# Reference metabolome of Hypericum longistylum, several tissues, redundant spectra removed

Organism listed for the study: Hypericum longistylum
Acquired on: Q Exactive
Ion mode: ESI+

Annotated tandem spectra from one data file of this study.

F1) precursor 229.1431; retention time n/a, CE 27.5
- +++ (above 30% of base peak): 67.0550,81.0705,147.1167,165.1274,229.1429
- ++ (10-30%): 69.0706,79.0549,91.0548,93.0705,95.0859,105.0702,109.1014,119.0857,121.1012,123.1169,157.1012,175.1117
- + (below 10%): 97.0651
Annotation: FA 12:2;O2, C12H20O4, [M+H]+ (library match). Belongs to fatty acid.
Fragment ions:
  67.0550: C5H7+
  69.0706: C5H9+
  79.0549: C6H7+
  81.0705: C6H9+
  91.0548: C7H7+
  93.0705: C7H9+
  95.0859: C7H11+
  97.0651: C6H9O+
  105.0702: C8H9+
  109.1014: C8H13+
  119.0857: C9H11+
  121.1012: C9H13+
  123.1169: C9H15+
  147.1167: C11H15+ (loss of CH6O4)
  157.1012: C12H13+ (loss of H8O4)
  165.1274: C11H17O+ (loss of CH2O2 + H2O)
  175.1117: C12H15O+ (loss of 3 H2O)
  229.1429: C12H21O4+ precursor

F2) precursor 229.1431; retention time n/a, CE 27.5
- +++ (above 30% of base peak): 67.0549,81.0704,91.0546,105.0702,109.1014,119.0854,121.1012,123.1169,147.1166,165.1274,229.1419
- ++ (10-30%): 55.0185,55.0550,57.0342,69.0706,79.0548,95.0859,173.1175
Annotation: C12H20O4, seen as [M+H]+: FA 12:2;O2. Class: fatty acid.
Fragment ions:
  55.0185: C3H3O+
  55.0550: C4H7+
  57.0342: C3H5O+
  67.0549: C5H7+
  69.0706: C5H9+
  79.0548: C6H7+
  81.0704: C6H9+
  91.0546: C7H7+
  95.0859: C7H11+
  105.0702: C8H9+
  109.1014: C8H13+
  119.0854: C9H11+
  121.1012: C9H13+
  123.1169: C9H15+
  147.1166: C11H15+ (loss of CH6O4)
  165.1274: C11H17O+ (loss of CH2O2 + H2O)
  229.1419: C12H21O4+ precursor

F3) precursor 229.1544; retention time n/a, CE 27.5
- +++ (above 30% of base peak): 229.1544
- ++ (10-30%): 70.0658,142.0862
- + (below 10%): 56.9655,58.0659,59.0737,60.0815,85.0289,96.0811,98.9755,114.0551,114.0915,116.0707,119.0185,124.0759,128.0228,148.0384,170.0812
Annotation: Ion formula C11H21N2O3+; adduct and structure open. Likely class: Carboxylic acids and derivatives. Confidence 1.00.
Possible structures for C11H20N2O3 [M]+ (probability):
  30% Tmap, CC(C(=O)N1CCCC1C(=O)[O-])[N+](C)(C)C
  70% something else
Fragment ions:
  58.0659: C3H8N+
  60.0815: C3H10N+
  70.0658: C4H8N+
  114.0551: C5H8NO2+
  114.0915: C6H12NO+
  124.0759: C7H10NO+
  142.0862: C7H12NO2+ (loss of C4H9NO)
  170.0812: C8H12NO3+ (loss of C3H9N)
  229.1544: C11H21N2O3+ precursor

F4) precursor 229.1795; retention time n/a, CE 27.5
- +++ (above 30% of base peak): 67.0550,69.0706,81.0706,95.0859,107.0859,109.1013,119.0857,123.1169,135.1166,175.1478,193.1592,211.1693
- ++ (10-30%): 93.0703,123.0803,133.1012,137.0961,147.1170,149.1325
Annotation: Likely formula C13H24O3 ([M+H]+, ion C13H25O3+). Confidence 0.92.
Fragment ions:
  67.0550: C5H7+
  69.0706: C5H9+
  81.0706: C6H9+
  93.0703: C7H9+
  95.0859: C7H11+
  107.0859: C8H11+
  109.1013: C8H13+
  119.0857: C9H11+
  123.0803: C8H11O+
  123.1169: C9H15+
  133.1012: C10H13+ (loss of C3H12O3)
  135.1166: C10H15+ (loss of C3H10O3)
  147.1170: C11H15+ (loss of C2H10O3)
  149.1325: C11H17+ (loss of C2H8O3)
  175.1478: C13H19+ (loss of 3 H2O)
  193.1592: C13H21O+ (loss of 2 H2O)
  211.1693: C13H23O2+ (loss of H2O)

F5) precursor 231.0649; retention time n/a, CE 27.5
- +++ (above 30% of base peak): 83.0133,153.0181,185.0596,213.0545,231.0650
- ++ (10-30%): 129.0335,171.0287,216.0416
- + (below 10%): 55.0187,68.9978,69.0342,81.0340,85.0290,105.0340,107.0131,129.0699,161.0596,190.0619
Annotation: Likely formula C13H10O4 ([M+H]+, ion C13H11O4+). Confidence 0.91.
Fragment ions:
  69.0342: C4H5O+
  83.0133: C4H3O2+
  129.0335: C9H5O+
  129.0699: C10H9+
  153.0181: C7H5O4+ (loss of C6H6)
  185.0596: C12H9O2+ (loss of CH2O2)
  213.0545: C13H9O3+ (loss of H2O)
  216.0416: C12H8O4+•
  231.0650: C13H11O4+ precursor

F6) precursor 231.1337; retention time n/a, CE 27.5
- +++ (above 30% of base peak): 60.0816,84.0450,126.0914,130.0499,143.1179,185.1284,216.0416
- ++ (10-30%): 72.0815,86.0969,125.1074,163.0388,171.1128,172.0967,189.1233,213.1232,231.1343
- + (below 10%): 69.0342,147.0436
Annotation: Likely formula C10H18N2O4 ([M+H]+, ion C10H19N2O4+). Likely class: Carboxylic acids and derivatives. Confidence 0.96.
Possible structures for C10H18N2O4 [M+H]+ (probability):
  9% 2-acetamido-5-oxo-5-(propan-2-ylamino)pentanoic acid, CC(=O)NC(CCC(=O)NC(C)C)C(=O)O (in silico)
  4% 2-acetamido-5-oxo-5-(propylamino)pentanoic acid, CCCNC(=O)CCC(NC(C)=O)C(=O)O (in silico)
  87% something else
Fragment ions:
  60.0816: C3H10N+
  69.0342: C4H5O+
  72.0815: C4H10N+
  84.0450: C4H6NO+
  86.0969: C5H12N+
  125.1074: C7H13N2+
  126.0914: C7H12NO+
  130.0499: C5H8NO3+
  143.1179: C7H15N2O+ (loss of C3H4O3)
  171.1128: C8H15N2O2+ (loss of C2H4O2)
  172.0967: C8H14NO3+ (loss of C2H5NO)
  185.1284: C9H17N2O2+ (loss of CH2O2)
  189.1233: C8H17N2O3+ (loss of C2H2O)
  213.1232: C10H17N2O3+ (loss of H2O)
  231.1343: C10H19N2O4+ precursor

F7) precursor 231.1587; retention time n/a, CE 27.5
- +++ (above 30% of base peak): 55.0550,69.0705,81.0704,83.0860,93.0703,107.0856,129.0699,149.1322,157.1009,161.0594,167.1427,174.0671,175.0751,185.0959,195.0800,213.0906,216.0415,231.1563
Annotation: Ion formula C12H23O4+; adduct and structure open. Confidence 1.00.
Possible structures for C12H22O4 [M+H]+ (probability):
  35% Dodecanedioic acid, O=C(O)CCCCCCCCCCC(=O)O
  65% something else
Fragment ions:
  55.0550: C4H7+
  69.0705: C5H9+
  81.0704: C6H9+
  83.0860: C6H11+
  93.0703: C7H9+
  107.0856: C8H11+
  129.0699: C10H9+
  149.1322: C11H17+ (loss of CH6O4)
  167.1427: C11H19O+ (loss of CH2O2 + H2O)

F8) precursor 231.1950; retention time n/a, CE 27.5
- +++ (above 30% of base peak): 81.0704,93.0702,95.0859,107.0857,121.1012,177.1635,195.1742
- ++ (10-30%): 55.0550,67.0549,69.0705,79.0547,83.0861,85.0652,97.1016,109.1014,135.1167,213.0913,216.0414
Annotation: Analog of 12-Hydroxy lauric acid (O=C(O)CCCCCCCCCCCO); mass difference +14.0157, +CH2. Likely C13H26O3, observed as [M+H]+. The scaffold is a hypothesis.
Fragment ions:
  55.0550: C4H7+
  67.0549: C5H7+
  69.0705: C5H9+
  79.0547: C6H7+
  81.0704: C6H9+
  83.0861: C6H11+
  85.0652: C5H9O+
  93.0702: C7H9+
  95.0859: C7H11+
  97.1016: C7H13+
  107.0857: C8H11+
  109.1014: C8H13+
  121.1012: C9H13+
  135.1167: C10H15+ (loss of C3H12O3)
  177.1635: C13H21+ (loss of 3 H2O)
  195.1742: C13H23O+ (loss of 2 H2O)

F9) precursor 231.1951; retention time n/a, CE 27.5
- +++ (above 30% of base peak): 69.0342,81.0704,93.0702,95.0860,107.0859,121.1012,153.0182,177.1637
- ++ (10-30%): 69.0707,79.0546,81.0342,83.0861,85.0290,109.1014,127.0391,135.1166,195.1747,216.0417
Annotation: Likely formula C13H26O3 ([M+H]+, ion C13H27O3+). Confidence 0.96.
Fragment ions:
  69.0342: C4H5O+
  69.0707: C5H9+
  79.0546: C6H7+
  81.0342: C5H5O+
  81.0704: C6H9+
  83.0861: C6H11+
  85.0290: C4H5O2+
  93.0702: C7H9+
  95.0860: C7H11+
  107.0859: C8H11+
  109.1014: C8H13+
  121.1012: C9H13+
  135.1166: C10H15+ (loss of C3H12O3)
  177.1637: C13H21+ (loss of 3 H2O)
  195.1747: C13H23O+ (loss of 2 H2O)

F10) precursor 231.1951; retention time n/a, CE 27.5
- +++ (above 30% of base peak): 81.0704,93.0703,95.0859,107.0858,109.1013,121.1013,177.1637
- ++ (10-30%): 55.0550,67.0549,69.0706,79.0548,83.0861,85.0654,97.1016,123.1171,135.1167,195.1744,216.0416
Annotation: Likely formula C13H26O3 ([M+H]+, ion C13H27O3+). Confidence 0.96.
Fragment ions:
  55.0550: C4H7+
  67.0549: C5H7+
  69.0706: C5H9+
  79.0548: C6H7+
  81.0704: C6H9+
  83.0861: C6H11+
  85.0654: C5H9O+
  93.0703: C7H9+
  95.0859: C7H11+
  97.1016: C7H13+
  107.0858: C8H11+
  109.1013: C8H13+
  121.1013: C9H13+
  123.1171: C9H15+
  135.1167: C10H15+ (loss of C3H12O3)
  177.1637: C13H21+ (loss of 3 H2O)
  195.1744: C13H23O+ (loss of 2 H2O)

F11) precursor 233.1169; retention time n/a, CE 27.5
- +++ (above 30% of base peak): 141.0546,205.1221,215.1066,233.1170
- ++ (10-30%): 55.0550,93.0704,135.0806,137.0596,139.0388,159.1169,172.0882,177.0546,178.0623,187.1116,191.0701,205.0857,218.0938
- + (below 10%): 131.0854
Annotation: Ion formula C14H17O3+; adduct and structure open. Confidence 1.00.
Fragment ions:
  55.0550: C4H7+
  93.0704: C7H9+
  131.0854: C10H11+
  135.0806: C9H11O+ (loss of C5H6O2)
  137.0596: C8H9O2+ (loss of C6H8O)
  139.0388: C7H7O3+ (loss of C7H10)
  141.0546: C7H9O3+ (loss of C7H8)
  159.1169: C12H15+ (loss of C2H2O3)
  172.0882: C12H12O+•
  177.0546: C10H9O3+ (loss of C4H8)
  178.0623: C10H10O3+•
  187.1116: C13H15O+ (loss of CH2O2)
  191.0701: C11H11O3+ (loss of C3H6)
  205.0857: C12H13O3+ (loss of C2H4)
  205.1221: C13H17O2+ (loss of CO)
  215.1066: C14H15O2+ (loss of H2O)
  218.0938: C13H14O3+•
  233.1170: C14H17O3+ precursor

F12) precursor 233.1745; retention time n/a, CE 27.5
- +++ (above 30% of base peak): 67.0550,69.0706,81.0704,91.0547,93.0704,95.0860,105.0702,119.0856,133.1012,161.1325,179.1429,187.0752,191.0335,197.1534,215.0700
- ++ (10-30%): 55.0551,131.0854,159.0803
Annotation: Likely formula C12H24O4 ([M+H]+, ion C12H25O4+). Confidence 0.95.
Possible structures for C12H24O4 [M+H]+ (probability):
  4% 11,12-dihydroxydodecanoic acid, O=C(O)CCCCCCCCCC(O)CO
  3% O=C(O)CCCCC(O)CCCCCCO (in silico)
  3% O=C(O)CCCCCC(O)CCCCCO (in silico)
  90% something else
Fragment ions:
  55.0551: C4H7+
  67.0550: C5H7+
  69.0706: C5H9+
  81.0704: C6H9+
  91.0547: C7H7+
  93.0704: C7H9+
  95.0860: C7H11+
  105.0702: C8H9+
  119.0856: C9H11+
  131.0854: C10H11+
  133.1012: C10H13+
  161.1325: C12H17+ (loss of H8O4)
  179.1429: C12H19O+ (loss of 3 H2O)
  197.1534: C12H21O2+ (loss of 2 H2O)

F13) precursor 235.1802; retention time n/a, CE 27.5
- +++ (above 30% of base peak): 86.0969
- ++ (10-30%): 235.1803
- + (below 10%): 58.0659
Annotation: Likely formula C14H22N2O ([M+H]+, ion C14H23N2O+). Confidence 0.99.
Fragment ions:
  86.0969: C5H12N+
  235.1803: C14H23N2O+ precursor

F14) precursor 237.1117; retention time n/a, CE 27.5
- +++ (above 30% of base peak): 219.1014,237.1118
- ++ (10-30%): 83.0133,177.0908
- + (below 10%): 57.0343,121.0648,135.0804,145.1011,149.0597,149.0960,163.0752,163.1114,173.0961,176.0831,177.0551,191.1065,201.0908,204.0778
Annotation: Likely formula C13H16O4 ([M+H]+, ion C13H17O4+). Confidence 0.97.
Fragment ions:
  57.0343: C3H5O+
  83.0133: C4H3O2+
  135.0804: C9H11O+
  145.1011: C11H13+ (loss of C2H4O4)
  163.0752: C10H11O2+ (loss of C3H6O2)
  173.0961: C12H13O+ (loss of CH2O2 + H2O)
  177.0908: C11H13O2+ (loss of C2H4O2)
  191.1065: C12H15O2+ (loss of CH2O2)
  201.0908: C13H13O2+ (loss of 2 H2O)
  219.1014: C13H15O3+ (loss of H2O)
  237.1118: C13H17O4+ precursor

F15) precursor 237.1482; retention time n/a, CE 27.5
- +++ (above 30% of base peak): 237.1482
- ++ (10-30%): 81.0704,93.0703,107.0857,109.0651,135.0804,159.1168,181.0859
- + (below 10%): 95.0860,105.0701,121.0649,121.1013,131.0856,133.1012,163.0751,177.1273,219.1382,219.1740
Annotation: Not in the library, but it fragments like Jasmonic acid (CCC=CCC1C(=O)CCC1CC(=O)O) offset by +26.0157 = +C2H2. So [M+H]+ of C14H20O3. The scaffold is a hypothesis.
Fragment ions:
  81.0704: C6H9+
  93.0703: C7H9+
  95.0860: C7H11+
  105.0701: C8H9+
  107.0857: C8H11+
  109.0651: C7H9O+
  121.0649: C8H9O+
  121.1013: C9H13+
  131.0856: C10H11+
  133.1012: C10H13+
  135.0804: C9H11O+
  159.1168: C12H15+ (loss of C2H6O3)
  163.0751: C10H11O2+ (loss of C4H10O)
  177.1273: C12H17O+ (loss of C2H4O2)
  181.0859: C10H13O3+ (loss of C4H8)
  237.1482: C14H21O3+ precursor

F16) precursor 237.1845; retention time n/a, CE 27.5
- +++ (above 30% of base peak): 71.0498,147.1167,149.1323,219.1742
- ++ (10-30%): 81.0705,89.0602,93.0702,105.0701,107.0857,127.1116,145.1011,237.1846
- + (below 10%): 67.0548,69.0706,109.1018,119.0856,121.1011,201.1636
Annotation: Ion formula C15H25O2+; adduct and structure open. Confidence 1.00.
Fragment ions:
  67.0548: C5H7+
  69.0706: C5H9+
  71.0498: C4H7O+
  81.0705: C6H9+
  93.0702: C7H9+
  105.0701: C8H9+
  107.0857: C8H11+
  109.1018: C8H13+
  119.0856: C9H11+
  121.1011: C9H13+
  127.1116: C8H15O+
  147.1167: C11H15+ (loss of C4H10O2)
  149.1323: C11H17+ (loss of C4H8O2)
  201.1636: C15H21+ (loss of 2 H2O)
  219.1742: C15H23O+ (loss of H2O)
  237.1846: C15H25O2+ precursor

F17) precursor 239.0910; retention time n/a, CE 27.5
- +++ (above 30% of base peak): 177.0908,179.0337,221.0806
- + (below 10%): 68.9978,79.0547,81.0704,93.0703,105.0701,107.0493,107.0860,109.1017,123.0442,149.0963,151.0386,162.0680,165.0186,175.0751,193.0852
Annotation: Likely formula C12H14O5 ([M+H]+, ion C12H15O5+). Confidence 0.98.
Fragment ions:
  107.0493: C7H7O+
  123.0442: C7H7O2+
  175.0751: C11H11O2+ (loss of CH2O2 + H2O)
  177.0908: C11H13O2+ (loss of CH2O3)
  179.0337: C9H7O4+ (loss of C3H8O)
  193.0852: C11H13O3+ (loss of CH2O2)
  221.0806: C12H13O4+ (loss of H2O)

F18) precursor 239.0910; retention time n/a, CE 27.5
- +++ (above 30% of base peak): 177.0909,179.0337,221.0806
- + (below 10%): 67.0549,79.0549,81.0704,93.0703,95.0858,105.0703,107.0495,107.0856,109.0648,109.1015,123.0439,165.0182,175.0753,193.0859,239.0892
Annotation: Likely formula C12H14O5 ([M+H]+, ion C12H15O5+). Confidence 0.98.
Fragment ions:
  81.0704: C6H9+
  95.0858: C7H11+
  105.0703: C8H9+
  107.0495: C7H7O+
  109.1015: C8H13+
  123.0439: C7H7O2+
  165.0182: C8H5O4+ (loss of C4H10O)
  175.0753: C11H11O2+ (loss of CH2O2 + H2O)
  177.0909: C11H13O2+ (loss of CH2O3)
  179.0337: C9H7O4+ (loss of C3H8O)
  221.0806: C12H13O4+ (loss of H2O)
  239.0892: C12H15O5+ precursor

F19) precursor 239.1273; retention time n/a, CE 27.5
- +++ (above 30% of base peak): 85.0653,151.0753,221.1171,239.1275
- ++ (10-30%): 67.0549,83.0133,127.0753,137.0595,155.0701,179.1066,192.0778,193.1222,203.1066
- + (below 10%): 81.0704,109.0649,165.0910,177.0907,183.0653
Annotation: Likely formula C13H18O4 ([M+H]+, ion C13H19O4+). Confidence 0.99.
Possible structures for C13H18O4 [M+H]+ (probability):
  13% CCC(C)C(=O)c1c(O)c(C)c(O)c(C)c1O (in silico)
  4% Aspidinol D, CCC(C)C(=O)c1c(O)cc(OC)c(C)c1O
  4% Fraginol, CCCC(=O)C1=C(O)C(C)(C)C(O)=C(C)C1=O
  3% CCC(C)C(=O)c1c(OC)cc(O)c(C)c1O
  76% something else
Fragment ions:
  67.0549: C5H7+
  81.0704: C6H9+
  83.0133: C4H3O2+
  85.0653: C5H9O+
  109.0649: C7H9O+
  127.0753: C7H11O2+
  137.0595: C8H9O2+
  151.0753: C9H11O2+ (loss of C4H8O2)
  155.0701: C8H11O3+ (loss of C5H8O)
  165.0910: C10H13O2+ (loss of C3H6O2)
  177.0907: C11H13O2+ (loss of C2H6O2)
  179.1066: C11H15O2+ (loss of C2H4O2)
  183.0653: C9H11O4+ (loss of C4H8)
  192.0778: C11H12O3+•
  193.1222: C12H17O2+ (loss of CH2O2)
  203.1066: C13H15O2+ (loss of 2 H2O)
  221.1171: C13H17O3+ (loss of H2O)
  239.1275: C13H19O4+ precursor

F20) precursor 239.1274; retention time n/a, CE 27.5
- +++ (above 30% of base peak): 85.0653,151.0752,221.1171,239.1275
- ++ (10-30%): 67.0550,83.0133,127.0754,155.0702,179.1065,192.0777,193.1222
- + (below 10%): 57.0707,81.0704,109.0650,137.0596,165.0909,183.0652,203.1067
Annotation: Likely formula C13H18O4 ([M+H]+, ion C13H19O4+). Confidence 0.98.
Possible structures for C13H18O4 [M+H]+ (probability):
  13% CCC(C)C(=O)c1c(O)c(C)c(O)c(C)c1O (in silico)
  6% Aspidinol D, CCC(C)C(=O)c1c(O)cc(OC)c(C)c1O
  5% CCC(C)C(=O)c1c(OC)cc(O)c(C)c1O
  76% something else
Fragment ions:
  57.0707: C4H9+
  67.0550: C5H7+
  81.0704: C6H9+
  83.0133: C4H3O2+
  85.0653: C5H9O+
  109.0650: C7H9O+
  127.0754: C7H11O2+
  137.0596: C8H9O2+
  151.0752: C9H11O2+ (loss of C4H8O2)
  155.0702: C8H11O3+ (loss of C5H8O)
  165.0909: C10H13O2+ (loss of C3H6O2)
  179.1065: C11H15O2+ (loss of C2H4O2)
  183.0652: C9H11O4+ (loss of C4H8)
  192.0777: C11H12O3+•
  193.1222: C12H17O2+ (loss of CH2O2)
  203.1067: C13H15O2+ (loss of 2 H2O)
  221.1171: C13H17O3+ (loss of H2O)
  239.1275: C13H19O4+ precursor

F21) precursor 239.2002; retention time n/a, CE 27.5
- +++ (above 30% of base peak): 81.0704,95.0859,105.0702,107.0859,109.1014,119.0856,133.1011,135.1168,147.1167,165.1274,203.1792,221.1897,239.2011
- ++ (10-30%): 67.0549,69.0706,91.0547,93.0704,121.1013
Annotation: Likely formula C15H26O2 ([M+H]+, ion C15H27O2+). Likely class: Prenol lipids. Confidence 0.95.
Fragment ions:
  67.0549: C5H7+
  69.0706: C5H9+
  81.0704: C6H9+
  91.0547: C7H7+
  93.0704: C7H9+
  95.0859: C7H11+
  105.0702: C8H9+
  107.0859: C8H11+
  109.1014: C8H13+
  119.0856: C9H11+
  121.1013: C9H13+
  135.1168: C10H15+
  165.1274: C11H17O+ (loss of C4H10O)
  203.1792: C15H23+ (loss of 2 H2O)
  221.1897: C15H25O+ (loss of H2O)
  239.2011: C15H27O2+ precursor

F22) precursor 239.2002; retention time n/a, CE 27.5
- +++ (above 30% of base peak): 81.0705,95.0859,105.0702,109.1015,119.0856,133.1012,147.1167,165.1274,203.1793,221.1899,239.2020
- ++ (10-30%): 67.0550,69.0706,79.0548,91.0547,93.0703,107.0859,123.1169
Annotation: Likely formula C15H26O2 ([M+H]+, ion C15H27O2+). Likely class: Prenol lipids. Confidence 0.95.
Fragment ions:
  67.0550: C5H7+
  69.0706: C5H9+
  79.0548: C6H7+
  81.0705: C6H9+
  91.0547: C7H7+
  93.0703: C7H9+
  95.0859: C7H11+
  105.0702: C8H9+
  107.0859: C8H11+
  109.1015: C8H13+
  119.0856: C9H11+
  123.1169: C9H15+
  165.1274: C11H17O+ (loss of C4H10O)
  203.1793: C15H23+ (loss of 2 H2O)
  221.1899: C15H25O+ (loss of H2O)
  239.2020: C15H27O2+ precursor

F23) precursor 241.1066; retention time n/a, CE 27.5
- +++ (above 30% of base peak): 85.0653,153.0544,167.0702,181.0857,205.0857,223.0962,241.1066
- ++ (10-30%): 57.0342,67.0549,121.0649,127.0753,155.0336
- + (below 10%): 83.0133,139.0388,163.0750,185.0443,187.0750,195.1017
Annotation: Likely formula C12H16O5 ([M+H]+, ion C12H17O5+). Confidence 0.93.
Fragment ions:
  57.0342: C3H5O+
  67.0549: C5H7+
  83.0133: C4H3O2+
  85.0653: C5H9O+
  121.0649: C8H9O+
  127.0753: C7H11O2+
  139.0388: C7H7O3+
  153.0544: C8H9O3+ (loss of C4H8O2)
  155.0336: C7H7O4+ (loss of C5H10O)
  163.0750: C10H11O2+ (loss of C2H6O3)
  167.0702: C9H11O3+ (loss of C3H6O2)
  181.0857: C10H13O3+ (loss of C2H4O2)
  185.0443: C8H9O5+ (loss of C4H8)
  187.0750: C12H11O2+ (loss of 3 H2O)
  195.1017: C11H15O3+ (loss of CH2O2)
  205.0857: C12H13O3+ (loss of 2 H2O)
  223.0962: C12H15O4+ (loss of H2O)
  241.1066: C12H17O5+ precursor

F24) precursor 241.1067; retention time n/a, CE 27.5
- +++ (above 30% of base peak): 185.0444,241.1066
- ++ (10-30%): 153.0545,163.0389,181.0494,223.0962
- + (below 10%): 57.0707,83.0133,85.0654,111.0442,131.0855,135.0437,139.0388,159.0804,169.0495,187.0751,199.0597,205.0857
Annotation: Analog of phlorisovalerophenone (CC(C)CC(=O)c1c(O)cc(O)cc1O); mass difference +30.0106, +CH2O. Ion C12H17O5+, neutral C12H16O5. The link is tentative.
Fragment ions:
  111.0442: C6H7O2+
  135.0437: C8H7O2+
  139.0388: C7H7O3+
  153.0545: C8H9O3+ (loss of C4H8O2)
  163.0389: C9H7O3+ (loss of C3H10O2)
  169.0495: C8H9O4+ (loss of C4H8O)
  181.0494: C9H9O4+ (loss of C3H8O)
  185.0444: C8H9O5+ (loss of C4H8)
  199.0597: C9H11O5+ (loss of C3H6)
  205.0857: C12H13O3+ (loss of 2 H2O)
  223.0962: C12H15O4+ (loss of H2O)
  241.1066: C12H17O5+ precursor

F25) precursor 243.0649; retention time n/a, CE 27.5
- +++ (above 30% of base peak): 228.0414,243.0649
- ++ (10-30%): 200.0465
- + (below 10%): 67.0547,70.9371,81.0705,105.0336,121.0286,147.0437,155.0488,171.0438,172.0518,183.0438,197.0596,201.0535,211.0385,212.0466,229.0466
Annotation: Likely formula C14H10O4 ([M+H]+, ion C14H11O4+). Likely class: Benzopyrans. Confidence 0.97.
Fragment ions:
  155.0488: C11H7O+ (loss of C3H4O3)
  172.0518: C11H8O2+•
  183.0438: C12H7O2+ (loss of C2H4O2)
  200.0465: C12H8O3+•
  211.0385: C13H7O3+ (loss of CH4O)
  228.0414: C13H8O4+•
  243.0649: C14H11O4+ precursor

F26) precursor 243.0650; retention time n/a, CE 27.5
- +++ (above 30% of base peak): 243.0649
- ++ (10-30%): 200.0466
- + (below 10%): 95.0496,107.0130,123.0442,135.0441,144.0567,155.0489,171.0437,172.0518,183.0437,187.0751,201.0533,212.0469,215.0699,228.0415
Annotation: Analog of 3-Methoxyxanthone (COc1ccc2c(=O)c3ccccc3oc2c1); mass difference +15.9949, +O. So [M+H]+ of C14H10O4. Probably an extra oxygen (hydroxylated or oxidized form); the site is not known. The scaffold is a hypothesis.
Fragment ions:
  155.0489: C11H7O+ (loss of C3H4O3)
  171.0437: C11H7O2+ (loss of C3H4O2)
  183.0437: C12H7O2+ (loss of C2H4O2)
  200.0466: C12H8O3+•
  228.0415: C13H8O4+•
  243.0649: C14H11O4+ precursor

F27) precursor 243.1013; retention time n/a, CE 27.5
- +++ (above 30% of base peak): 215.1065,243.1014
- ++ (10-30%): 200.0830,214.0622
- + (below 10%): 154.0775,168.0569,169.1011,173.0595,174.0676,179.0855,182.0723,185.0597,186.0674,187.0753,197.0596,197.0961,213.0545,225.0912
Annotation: Ion formula C15H15O3+; adduct and structure open. Confidence 1.00.
Possible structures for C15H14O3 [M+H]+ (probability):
  10% Dunnione, (S)-, CC1OC2=C(C(=O)C(=O)c3ccccc32)C1(C)C
  90% something else
Fragment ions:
  154.0775: C12H10+•
  169.1011: C13H13+ (loss of C2H2O3)
  173.0595: C11H9O2+ (loss of C4H6O)
  179.0855: C14H11+ (loss of CH2O2 + H2O)
  185.0597: C12H9O2+ (loss of C3H6O)
  186.0674: C12H10O2+•
  187.0753: C12H11O2+ (loss of C3H4O)
  197.0596: C13H9O2+ (loss of C2H6O)
  197.0961: C14H13O+ (loss of CH2O2)
  200.0830: C13H12O2+•
  213.0545: C13H9O3+ (loss of C2H6)
  214.0622: C13H10O3+•
  215.1065: C14H15O2+ (loss of CO)
  225.0912: C15H13O2+ (loss of H2O)
  243.1014: C15H15O3+ precursor

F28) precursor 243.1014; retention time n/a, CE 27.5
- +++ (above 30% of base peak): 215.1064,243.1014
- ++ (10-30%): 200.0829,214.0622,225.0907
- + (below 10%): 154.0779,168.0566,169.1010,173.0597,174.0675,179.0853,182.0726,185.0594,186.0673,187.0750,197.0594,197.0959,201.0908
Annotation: Ion formula C15H15O3+; adduct and structure open. Confidence 1.00.
Fragment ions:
  169.1010: C13H13+ (loss of C2H2O3)
  173.0597: C11H9O2+ (loss of C4H6O)
  179.0853: C14H11+ (loss of CH2O2 + H2O)
  185.0594: C12H9O2+ (loss of C3H6O)
  186.0673: C12H10O2+•
  187.0750: C12H11O2+ (loss of C3H4O)
  197.0594: C13H9O2+ (loss of C2H6O)
  197.0959: C14H13O+ (loss of CH2O2)
  200.0829: C13H12O2+•
  201.0908: C13H13O2+ (loss of C2H2O)
  214.0622: C13H10O3+•
  215.1064: C14H15O2+ (loss of CO)
  225.0907: C15H13O2+ (loss of H2O)
  243.1014: C15H15O3+ precursor

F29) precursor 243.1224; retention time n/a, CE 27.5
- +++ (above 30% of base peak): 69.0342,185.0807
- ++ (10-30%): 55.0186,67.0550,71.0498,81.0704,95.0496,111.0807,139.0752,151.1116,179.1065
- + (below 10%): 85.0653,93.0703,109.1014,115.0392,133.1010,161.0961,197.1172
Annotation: Likely formula C12H18O5 ([M+H]+, ion C12H19O5+). Confidence 0.72.
Fragment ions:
  55.0186: C3H3O+
  67.0550: C5H7+
  69.0342: C4H5O+
  71.0498: C4H7O+
  81.0704: C6H9+
  85.0653: C5H9O+
  93.0703: C7H9+
  95.0496: C6H7O+
  109.1014: C8H13+
  111.0807: C7H11O+
  115.0392: C5H7O3+
  133.1010: C10H13+
  139.0752: C8H11O2+
  151.1116: C10H15O+ (loss of C2H4O4)
  161.0961: C11H13O+ (loss of CH6O4)
  179.1065: C11H15O2+ (loss of CH2O2 + H2O)
  185.0807: C9H13O4+ (loss of C3H6O)
  197.1172: C11H17O3+ (loss of CH2O2)
